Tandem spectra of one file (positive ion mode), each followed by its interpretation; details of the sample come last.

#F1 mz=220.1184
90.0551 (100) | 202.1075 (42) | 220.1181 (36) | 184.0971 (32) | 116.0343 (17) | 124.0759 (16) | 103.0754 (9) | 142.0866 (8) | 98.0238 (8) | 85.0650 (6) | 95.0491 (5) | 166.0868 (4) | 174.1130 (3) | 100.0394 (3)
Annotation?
Neutral formula C9H17NO5 ([M+H]+); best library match pantothenic acid, SMILES CC(C)(CO)C(O)C(=O)NCCC(=O)O. Eluted at 43 s.
Annotated peaks: 220.1181 C9H18NO5+ (precursor) | 202.1075 C9H16NO4+ (H2O lost) | 184.0971 C9H14NO3+ (2 H2O lost) | 174.1130 C8H16NO3+ (CH2O2 lost) | 166.0868 C9H12NO2+ (3 H2O lost) | 142.0866 C7H12NO2+ (C2H6O3 lost) | 124.0759 C7H10NO+ (C2H8O4 lost) | 116.0343 C4H6NO3+ (*C(=O)NCCC(=O)O) | 103.0754 C5H11O2+ (*C(O)C(C)(C)CO) | 100.0394 C4H6NO2+ (C5H12O3 lost) | 98.0238 C4H4NO2+ (C5H14O3 lost) | 95.0491 C6H7O+ (C3H11NO4 lost) | 90.0551 C3H8NO2+ (C6H10O3 lost) | 85.0650 C5H9O+ (C4H9NO4 lost)

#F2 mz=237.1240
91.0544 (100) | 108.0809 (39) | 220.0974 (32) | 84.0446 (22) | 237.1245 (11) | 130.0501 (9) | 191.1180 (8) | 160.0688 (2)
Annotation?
Likely formula C12H16N2O3 ([M+H]+, ion C12H17N2O3+). Likely class: Carboxylic acids and derivatives. (p = 0.99). Eluted at 81 s.
Ranked candidates for C12H16N2O3 [M+H]+: 2-amino-5-(benzylamino)-5-oxopentanoic acid, NC(CCC(=O)NCc1ccccc1)C(=O)O (in silico) (0.22) | something else (0.78)
Annotated peaks: 237.1245 C12H17N2O3+ (precursor) | 220.0974 C12H14NO3+ (NH3 lost) | 191.1180 C11H15N2O+ (CH2O2 lost) | 130.0501 C5H8NO3+ (C7H9N lost) | 108.0809 C7H10N+ (C5H7NO3 lost) | 91.0544 C7H7+ (C5H10N2O3 lost) | 84.0446 C4H6NO+ (C8H11NO2 lost)

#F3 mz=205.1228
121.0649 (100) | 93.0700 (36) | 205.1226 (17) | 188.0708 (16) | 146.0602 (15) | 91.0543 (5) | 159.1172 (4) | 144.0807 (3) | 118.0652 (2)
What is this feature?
Composition C13H17O2+; not identified further. Another ion of the same compound would help confirm this. (p = 0.97). Eluted at 87 s.
Annotated peaks: 205.1226 C13H17O2+ (precursor) | 159.1172 C12H15+ (CH2O2 lost) | 121.0649 C8H9O+ (C5H8O lost) | 93.0700 C7H9+ (C6H8O2 lost) | 91.0543 C7H7+ (C6H10O2 lost)

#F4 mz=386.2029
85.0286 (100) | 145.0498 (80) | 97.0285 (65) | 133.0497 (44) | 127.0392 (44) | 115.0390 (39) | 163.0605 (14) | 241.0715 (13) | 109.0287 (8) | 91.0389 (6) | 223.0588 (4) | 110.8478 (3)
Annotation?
Likely formula C15H28O10 ([M+NH4]+, ion C15H32NO10+). (p = 1.00). Eluted at 81 s.
Ranked candidates for C15H28O10 [M+NH4]+: CCCCOC1OC(COC2OCC(O)C(O)C2O)C(O)C(O)C1O (in silico) (0.07) | CCC(C)OC1OC(COC2OCC(O)C(O)C2O)C(O)C(O)C1O (in silico) (0.05) | CC(C)COC1OC(COC2OCC(O)C(O)C2O)C(O)C(O)C1O (in silico) (0.04) | something else (0.84)
Annotated peaks: 163.0605 C6H11O5+ | 145.0498 C6H9O4+ | 133.0497 C5H9O4+ | 127.0392 C6H7O3+ | 115.0390 C5H7O3+ | 109.0287 C6H5O2+ | 97.0285 C5H5O2+ | 91.0389 C3H7O3+ | 85.0286 C4H5O2+

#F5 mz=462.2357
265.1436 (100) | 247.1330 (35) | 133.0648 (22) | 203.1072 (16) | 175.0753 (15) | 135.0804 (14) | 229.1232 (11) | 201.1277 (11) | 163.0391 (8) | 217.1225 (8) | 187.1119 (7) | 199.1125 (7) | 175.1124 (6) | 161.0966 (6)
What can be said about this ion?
Likely formula C21H32O10 ([M+NH4]+, ion C21H36NO10+). (p = 0.97). Eluted at 93 s.
Ranked candidates for C21H32O10 [M+NH4]+: dihydrophaseic acid 4-O-glucoside, CC(C=CC1(O)C2(C)COC1(C)CC(OC1OC(CO)C(O)C(O)C1O)C2)=CC(=O)O (0.27) | CC1C2(OC3OC(CO)C(O)C(O)C3O)CC34CC(=O)OC3(CC(O)C4C)C1(C)CO2 (0.05) | something else (0.68)
Annotated peaks: 265.1436 C15H21O4+ (C6H15NO6 lost) | 247.1330 C15H19O3+ | 229.1232 C15H17O2+ | 217.1225 C14H17O2+ | 203.1072 C13H15O2+ | 201.1277 C14H17O+ | 199.1125 C14H15O+ | 187.1119 C13H15O+ | 175.1124 C12H15O+ | 175.0753 C11H11O2+ | 163.0391 C9H7O3+ | 161.0966 C11H13O+ | 135.0804 C9H11O+ | 133.0648 C9H9O+

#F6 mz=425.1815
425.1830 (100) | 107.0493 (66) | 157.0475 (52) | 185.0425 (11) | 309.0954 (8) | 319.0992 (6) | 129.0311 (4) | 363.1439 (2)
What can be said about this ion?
Unassigned. Eluted at 90 s.

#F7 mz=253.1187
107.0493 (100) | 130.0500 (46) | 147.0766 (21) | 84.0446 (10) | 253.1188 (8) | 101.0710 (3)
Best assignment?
Likely formula C12H16N2O4 ([M+H]+, ion C12H17N2O4+). (p = 0.99). Eluted at 37 s.
Ranked candidates for C12H16N2O4 [M+H]+: NC(CCC(=O)NCc1ccc(O)cc1)C(=O)O (0.42) | NC(CCC(=O)NCc1ccccc1O)C(=O)O (0.07) | something else (0.51)
Annotated peaks: 253.1188 C12H17N2O4+ (precursor) | 147.0766 C5H11N2O3+ (C7H6O lost) | 130.0500 C5H8NO3+ (C7H9NO lost) | 107.0493 C7H7O+ (C5H10N2O3 lost) | 84.0446 C4H6NO+ (C8H11NO3 lost)

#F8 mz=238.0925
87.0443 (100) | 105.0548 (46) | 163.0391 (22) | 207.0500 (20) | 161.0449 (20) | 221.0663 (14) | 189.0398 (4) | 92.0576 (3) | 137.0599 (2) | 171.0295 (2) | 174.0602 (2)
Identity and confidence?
Likely formula C8H12O7 ([M+NH4]+, ion C8H16NO7+). (p = 0.97). Eluted at 88 s.
Annotated peaks: 221.0663 C8H13O7+ (NH3 lost) | 207.0500 C7H11O7+ (CH5N lost) | 161.0449 C6H9O5+ (C2H7NO2 lost) | 105.0548 C4H9O3+ (C4H7NO4 lost) | 87.0443 C4H7O2+ (C4H9NO5 lost)

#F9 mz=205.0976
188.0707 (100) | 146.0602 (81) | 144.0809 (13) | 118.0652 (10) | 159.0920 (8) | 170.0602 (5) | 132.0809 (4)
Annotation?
Neutral formula C11H12N2O2 ([M+H]+); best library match Tryptophan, SMILES NC(Cc1c[nH]c2ccccc12)C(=O)O. Ambiguous: O=C(O)CNCc1c[nH]c2ccccc12 fits too. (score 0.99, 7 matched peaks). Eluted at 66 s.
Annotated peaks: 188.0707 C11H10NO2+ (NH3 lost) | 170.0602 C11H8NO+ (H2O + NH3 lost) | 159.0920 C10H11N2+ (CH2O2 lost) | 146.0602 C9H8NO+ (C2H5NO lost) | 144.0809 C10H10N+ (CH3NO2 lost) | 132.0809 C9H10N+ (C2H3NO2 lost) | 118.0652 C8H8N+ (C3H5NO2 lost)

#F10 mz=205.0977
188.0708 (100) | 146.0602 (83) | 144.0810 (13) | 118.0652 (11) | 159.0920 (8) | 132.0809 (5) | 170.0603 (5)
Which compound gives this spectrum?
Level 2: Tryptophan | C11H12N2O2 | [M+H]+ | [nH]1cc(CC(N)C(=O)O)c2ccccc12 Alternative with the same formula: O=C(O)CNCc1c[nH]c2ccccc12. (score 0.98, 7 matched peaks). Eluted at 71 s.
Annotated peaks: 188.0708 C11H10NO2+ (NH3 lost) | 170.0603 C11H8NO+ (H2O + NH3 lost) | 159.0920 C10H11N2+ (CH2O2 lost) | 146.0602 C9H8NO+ (C2H5NO lost) | 144.0810 C10H10N+ (CH3NO2 lost) | 132.0809 C9H10N+ (C2H3NO2 lost) | 118.0652 C8H8N+ (C3H5NO2 lost)

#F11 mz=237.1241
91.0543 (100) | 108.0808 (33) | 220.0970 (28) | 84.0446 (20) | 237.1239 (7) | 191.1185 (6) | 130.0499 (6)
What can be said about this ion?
Likely formula C12H16N2O3 ([M+H]+, ion C12H17N2O3+). Likely class: Carboxylic acids and derivatives. (p = 0.99). Eluted at 65 s.
Ranked candidates for C12H16N2O3 [M+H]+: 2-amino-5-(benzylamino)-5-oxopentanoic acid, NC(CCC(=O)NCc1ccccc1)C(=O)O (in silico) (0.22) | something else (0.78)
Annotated peaks: 237.1239 C12H17N2O3+ (precursor) | 220.0970 C12H14NO3+ (NH3 lost) | 191.1185 C11H15N2O+ (CH2O2 lost) | 130.0499 C5H8NO3+ (C7H9N lost) | 108.0808 C7H10N+ (C5H7NO3 lost) | 91.0543 C7H7+ (C5H10N2O3 lost) | 84.0446 C4H6NO+ (C8H11NO2 lost)

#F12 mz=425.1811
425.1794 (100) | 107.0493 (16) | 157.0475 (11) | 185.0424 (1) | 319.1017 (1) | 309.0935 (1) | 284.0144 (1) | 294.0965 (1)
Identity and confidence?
Not annotated. Eluted at 87 s.

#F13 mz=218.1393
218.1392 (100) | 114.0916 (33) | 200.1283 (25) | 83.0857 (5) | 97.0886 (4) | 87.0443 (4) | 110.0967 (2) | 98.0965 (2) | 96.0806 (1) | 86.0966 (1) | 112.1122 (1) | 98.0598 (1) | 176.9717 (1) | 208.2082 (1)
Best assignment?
Composition C10H20NO4+; not identified further. (p = 0.97). Eluted at 82 s.
Annotated peaks: 218.1392 C10H20NO4+ (precursor) | 200.1283 C10H18NO3+ (H2O lost) | 114.0916 C6H12NO+ (C4H8O3 lost) | 110.0967 C7H12N+ (C3H8O4 lost) | 98.0965 C6H12N+ (C4H8O4 lost) | 87.0443 C4H7O2+ (C6H13NO2 lost) | 83.0857 C6H11+ (C4H9NO4 lost)

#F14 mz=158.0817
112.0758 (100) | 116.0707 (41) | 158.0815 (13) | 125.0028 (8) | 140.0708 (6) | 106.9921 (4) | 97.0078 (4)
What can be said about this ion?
Best structure, with high confidence: N-acetylproline, CC(=O)N1CCCC1C(=O)O (C7H11NO3, [M+H]+). (p = 0.92). Eluted at 44 s.
Ranked candidates for C7H11NO3 [M+H]+: N-acetylproline, CC(=O)N1CCCC1C(=O)O (0.92) | something else (0.08)
Annotated peaks: 158.0815 C7H12NO3+ (precursor) | 140.0708 C7H10NO2+ (H2O lost) | 116.0707 C5H10NO2+ (C2H2O lost) | 112.0758 C6H10NO+ (CH2O2 lost)

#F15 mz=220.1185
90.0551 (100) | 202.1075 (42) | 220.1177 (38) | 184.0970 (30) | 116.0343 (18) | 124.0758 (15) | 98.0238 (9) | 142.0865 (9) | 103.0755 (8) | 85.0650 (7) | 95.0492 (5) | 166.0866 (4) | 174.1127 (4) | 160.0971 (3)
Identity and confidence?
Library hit: pantothenic acid; C9H17NO5; [M+H]+; OC(C(=O)NCCC(=O)O)C(C)(C)CO. Eluted at 38 s.
Annotated peaks: 220.1177 C9H18NO5+ (precursor) | 202.1075 C9H16NO4+ (H2O lost) | 184.0970 C9H14NO3+ (2 H2O lost) | 174.1127 C8H16NO3+ (CH2O2 lost) | 166.0866 C9H12NO2+ (3 H2O lost) | 160.0971 C7H14NO3+ (*CNC(=O)C(O)C(C)(C)CO) | 142.0865 C7H12NO2+ (C2H6O3 lost) | 124.0758 C7H10NO+ (C2H8O4 lost) | 116.0343 C4H6NO3+ (*C(=O)NCCC(=O)O) | 103.0755 C5H11O2+ (*C(O)C(C)(C)CO) | 98.0238 C4H4NO2+ (C5H14O3 lost) | 95.0492 C6H7O+ (C3H11NO4 lost) | 90.0551 C3H8NO2+ (C6H10O3 lost) | 85.0650 C5H9O+ (C4H9NO4 lost)

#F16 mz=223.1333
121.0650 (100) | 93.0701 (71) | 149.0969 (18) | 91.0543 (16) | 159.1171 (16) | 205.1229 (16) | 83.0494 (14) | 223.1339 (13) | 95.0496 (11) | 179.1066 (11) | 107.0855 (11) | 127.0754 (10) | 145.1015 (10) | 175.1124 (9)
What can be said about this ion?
Level 3: related to the [M+H-H2O]+ ion of a known compound, CC(=O)CCCCC(=O)CCCCC(=O)O, with +C (+12.0000 Da). Ion formula C13H19O3+. The formula is firmer than the structure. Eluted at 84 s.
Annotated peaks: 223.1339 C13H19O3+ (precursor) | 205.1229 C13H17O2+ (H2O lost) | 175.1124 C12H15O+ (CH4O2 lost) | 159.1171 C12H15+ (CH2O2 + H2O lost) | 145.1015 C11H13+ (C2H6O3 lost) | 127.0754 C7H11O2+ (C6H8O lost) | 121.0650 C8H9O+ (C5H10O2 lost) | 107.0855 C8H11+ (C5H8O3 lost) | 95.0496 C6H7O+ (C7H12O2 lost) | 93.0701 C7H9+ (C6H10O3 lost) | 91.0543 C7H7+ (C6H12O3 lost) | 83.0494 C5H7O+ (C8H12O2 lost)

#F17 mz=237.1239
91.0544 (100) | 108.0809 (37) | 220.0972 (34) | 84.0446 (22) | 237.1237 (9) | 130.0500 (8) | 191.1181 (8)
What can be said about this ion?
Likely formula C12H16N2O3 ([M+H]+, ion C12H17N2O3+). (p = 0.99). Eluted at 70 s.
Ranked candidates for C12H16N2O3 [M+H]+: 2-amino-5-(benzylamino)-5-oxopentanoic acid, NC(CCC(=O)NCc1ccccc1)C(=O)O (in silico) (0.22) | something else (0.78)
Annotated peaks: 237.1237 C12H17N2O3+ (precursor) | 220.0972 C12H14NO3+ (NH3 lost) | 191.1181 C11H15N2O+ (CH2O2 lost) | 130.0500 C5H8NO3+ (C7H9N lost) | 108.0809 C7H10N+ (C5H7NO3 lost) | 91.0544 C7H7+ (C5H10N2O3 lost) | 84.0446 C4H6NO+ (C8H11NO2 lost)

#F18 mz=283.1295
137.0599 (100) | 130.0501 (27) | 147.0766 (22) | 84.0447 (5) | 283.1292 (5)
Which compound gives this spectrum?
Likely formula C13H18N2O5 ([M+H]+, ion C13H19N2O5+). (p = 1.00). Eluted at 34 s.
Ranked candidates for C13H18N2O5 [M+H]+: COc1cc(CNC(CCC(N)=O)C(=O)O)ccc1O (0.13) | COc1cc(CNC(=O)CCC(N)C(=O)O)ccc1O (in silico) (0.06) | something else (0.81)
Annotated peaks: 283.1292 C13H19N2O5+ (precursor) | 147.0766 C5H11N2O3+ (C8H8O2 lost) | 137.0599 C8H9O2+ (C5H10N2O3 lost) | 130.0501 C5H8NO3+ (C8H11NO2 lost) | 84.0447 C4H6NO+ (C9H13NO4 lost)

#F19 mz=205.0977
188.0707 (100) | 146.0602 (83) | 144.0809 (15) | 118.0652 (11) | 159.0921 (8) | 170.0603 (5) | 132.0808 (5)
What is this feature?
[M+H]+, C11H12N2O2, O=C(O)C(N)Cc1c[nH]c2ccccc12, Tryptophan [level 2] Ambiguous: O=C(O)CNCc1c[nH]c2ccccc12 fits too. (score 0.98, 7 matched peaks). Eluted at 60 s.
Annotated peaks: 188.0707 C11H10NO2+ (NH3 lost) | 170.0603 C11H8NO+ (H2O + NH3 lost) | 159.0921 C10H11N2+ (CH2O2 lost) | 146.0602 C9H8NO+ (C2H5NO lost) | 144.0809 C10H10N+ (CH3NO2 lost) | 132.0808 C9H10N+ (C2H3NO2 lost) | 118.0652 C8H8N+ (C3H5NO2 lost)

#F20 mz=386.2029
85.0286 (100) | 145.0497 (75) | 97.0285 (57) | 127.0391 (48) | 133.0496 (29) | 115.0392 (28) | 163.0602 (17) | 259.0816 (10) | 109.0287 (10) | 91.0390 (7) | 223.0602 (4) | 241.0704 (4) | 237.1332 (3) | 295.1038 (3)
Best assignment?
Likely formula C15H28O10 ([M+NH4]+, ion C15H32NO10+). (p = 1.00). Eluted at 86 s.
Ranked candidates for C15H28O10 [M+NH4]+: CCCCOC1OC(COC2OCC(O)C(O)C2O)C(O)C(O)C1O (in silico) (0.07) | CCC(C)OC1OC(COC2OCC(O)C(O)C2O)C(O)C(O)C1O (in silico) (0.05) | CC(C)COC1OC(COC2OCC(O)C(O)C2O)C(O)C(O)C1O (in silico) (0.04) | something else (0.84)
Annotated peaks: 163.0602 C6H11O5+ | 145.0497 C6H9O4+ | 133.0496 C5H9O4+ | 127.0391 C6H7O3+ | 115.0392 C5H7O3+ | 109.0287 C6H5O2+ | 97.0285 C5H5O2+ | 91.0390 C3H7O3+ | 85.0286 C4H5O2+

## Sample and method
Organism or sample type: Cucumis melo
Mass spectrometer: Q Exactive
Sample metadata: material: stem 1; treatment: Bacillus FZB42
Project: bacterized plants
Tags: Bacterized plants
